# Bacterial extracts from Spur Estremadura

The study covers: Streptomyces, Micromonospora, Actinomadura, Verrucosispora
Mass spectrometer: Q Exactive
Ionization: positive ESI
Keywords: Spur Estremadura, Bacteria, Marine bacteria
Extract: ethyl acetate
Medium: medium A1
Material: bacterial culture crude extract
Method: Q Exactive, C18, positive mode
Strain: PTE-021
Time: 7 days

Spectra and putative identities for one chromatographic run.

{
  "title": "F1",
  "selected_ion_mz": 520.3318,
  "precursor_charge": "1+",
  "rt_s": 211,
  "peak_list": [[87.0445, 9, "C4H7O2+"], [89.0602, 100, "C4H9O2+ from *CCOCCO"], [121.0649, 1], [131.0704, 3, "C6H11O3+"], [133.0859, 65, "C6H13O3+ from *CCOCCOCCO"], [175.0964, 2, "C8H15O4+"], [177.1121, 19, "C8H17O4+ from *CCOCCOCCOCCO"], [194.1169, 2], [221.1385, 3, "C10H21O5+ from *CCOCCOCCOCCOCCO"], [283.1744, 2], [309.1901, 1], [327.1994, 1], [328.0813, 2], [371.2268, 1], [459.2839, 2], [492.2167, 1], [503.3063, 14, "C22H47O12+"], [520.3275, 2, "C22H50NO12+ (precursor)"]]
}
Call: C22H46O12, seen as [M+NH4]+. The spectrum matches undecaethylene glycol, C(CO)OCCOCCOCCOCCOCCOCCOCCOCCOCCOCCO (MSI level 2). Class: Organic oxygen compounds / Organooxygen compounds.

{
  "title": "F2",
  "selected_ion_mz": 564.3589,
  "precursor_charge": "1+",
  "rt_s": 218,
  "peak_list": [[87.0446, 12, "C4H7O2+"], [89.0602, 100, "C4H9O2+ from *CCOCCO"], [107.0705, 1], [131.0702, 4, "C6H11O3+"], [133.0859, 67, "C6H13O3+ from *CCOCCOCCO"], [175.0963, 2, "C8H15O4+"], [177.1120, 20, "C8H17O4+ from *CCOCCOCCOCCO"], [221.1381, 3, "C10H21O5+ from *CCOCCOCCOCCOCCO"], [235.1099, 2], [265.1639, 1, "C12H25O6+ from *CCOCCOCCOCCOCCOCCO"], [283.1749, 2], [309.1898, 1, "C14H29O7+ from *CCOCCOCCOCCOCCOCCOCCO"], [313.1041, 1], [327.2007, 1], [503.3038, 1], [547.3324, 11, "C24H51O13+"], [564.3563, 2, "C24H54NO13+ (precursor)"]]
}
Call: [M+NH4]+, C24H50O13, OCCOCCOCCOCCOCCOCCOCCOCCOCCOCCOCCOCCO, dodecaethylene glycol [level 2]. Compound class: Organic oxygen compounds / Organooxygen compounds.

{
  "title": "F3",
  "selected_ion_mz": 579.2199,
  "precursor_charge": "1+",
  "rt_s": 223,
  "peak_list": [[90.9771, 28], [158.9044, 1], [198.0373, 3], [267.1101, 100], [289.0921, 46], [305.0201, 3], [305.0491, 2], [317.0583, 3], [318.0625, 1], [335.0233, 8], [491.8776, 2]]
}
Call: Unassigned.

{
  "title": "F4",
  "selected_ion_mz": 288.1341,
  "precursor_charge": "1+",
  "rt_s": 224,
  "peak_list": [[94.0655, 2], [125.0710, 45, "C6H9N2O+"], [132.0443, 2], [146.0598, 1], [153.0657, 18, "C7H9N2O2+"], [174.0548, 8, "C10H8NO2+"], [195.0762, 100, "C9H11N2O3+"], [288.1342, 9, "C15H18N3O3+ (precursor)"]]
}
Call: Composition C15H18N3O3+; not identified further. (p = 1.00)

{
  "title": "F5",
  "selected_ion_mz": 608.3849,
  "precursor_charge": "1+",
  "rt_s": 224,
  "peak_list": [[87.0445, 12, "C4H7O2+"], [89.0602, 100, "C4H9O2+"], [107.0707, 2], [117.0910, 1, "C6H13O2+"], [131.0703, 5], [133.0859, 66, "C6H13O3+"], [173.1191, 1], [175.0968, 2], [177.1121, 21, "C8H17O4+"], [221.1381, 4, "C10H21O5+"], [283.1749, 2], [309.1901, 1, "C14H29O7+"], [317.0580, 3], [318.0483, 1], [319.0533, 11], [371.2274, 2], [591.3588, 9], [608.3873, 2, "C26H58NO14+ (precursor)"]]
}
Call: [M+NH4]+ of C26H54O14. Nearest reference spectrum HO-PEG13-OH, O(CCOCCO)CCOCCOCCOCCOCCOCCOCCOCCOCCOCCOCCO; the fit is partial, so an isomer is as likely.

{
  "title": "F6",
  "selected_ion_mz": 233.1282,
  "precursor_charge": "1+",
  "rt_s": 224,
  "peak_list": [[81.0340, 8, "C5H5O+"], [84.0449, 6, "C4H6NO+"], [107.0606, 6, "C6H7N2+"], [110.0602, 3], [125.0707, 8, "C6H9N2O+"], [130.0651, 6, "C9H8N+"], [132.0444, 3], [132.0807, 9, "C9H10N+"], [138.0548, 6, "C7H8NO2+"], [139.0582, 7], [156.0807, 3], [159.0915, 82, "C10H11N2+"], [160.0755, 100, "C10H10NO+"], [173.0710, 5, "C10H9N2O+"], [177.1021, 38, "C10H13N2O+"], [188.1064, 4, "C12H14NO+"], [215.1178, 20, "C13H15N2O+"], [233.1283, 25, "C13H17N2O2+ (precursor)"]]
}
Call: C13H17N2O2+; most likely C13H16N2O2 as [M+H]+. No structure assigned. Likely class: Indoles and derivatives. (p = 0.95).
Candidates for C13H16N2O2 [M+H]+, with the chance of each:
- C3:0 Serotonin, CCC(=O)NCCc1c[nH]c2ccc(O)cc12 (in silico) 0.10
- not listed 0.90

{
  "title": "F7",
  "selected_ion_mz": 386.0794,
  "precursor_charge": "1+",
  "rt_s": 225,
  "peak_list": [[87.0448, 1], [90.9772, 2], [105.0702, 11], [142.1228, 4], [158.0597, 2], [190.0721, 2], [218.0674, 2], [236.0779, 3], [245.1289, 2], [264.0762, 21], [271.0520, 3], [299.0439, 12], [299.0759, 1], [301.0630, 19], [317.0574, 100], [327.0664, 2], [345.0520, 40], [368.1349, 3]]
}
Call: Not annotated.

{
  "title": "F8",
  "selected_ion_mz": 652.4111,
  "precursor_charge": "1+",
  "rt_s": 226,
  "peak_list": [[87.0446, 17, "C4H7O2+"], [89.0602, 100, "C4H9O2+"], [117.0911, 2, "C6H13O2+"], [131.0700, 3, "C6H11O3+"], [133.0859, 76, "C6H13O3+"], [152.0142, 2], [177.1118, 20, "C8H17O4+"], [221.1372, 3], [305.0209, 2], [305.0591, 3], [305.0905, 4], [305.1190, 4], [305.1489, 4], [346.7719, 2], [359.6650, 2], [635.3848, 6, "C28H59O15+"]]
}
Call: Tentative: HO-PEG14-OH (C28H58O15, [M+NH4]+), OCCOCCOCCOCCOCCOCCOCCOCCOCCOCCOCCOCCOCCOCCO, or a close isomer.
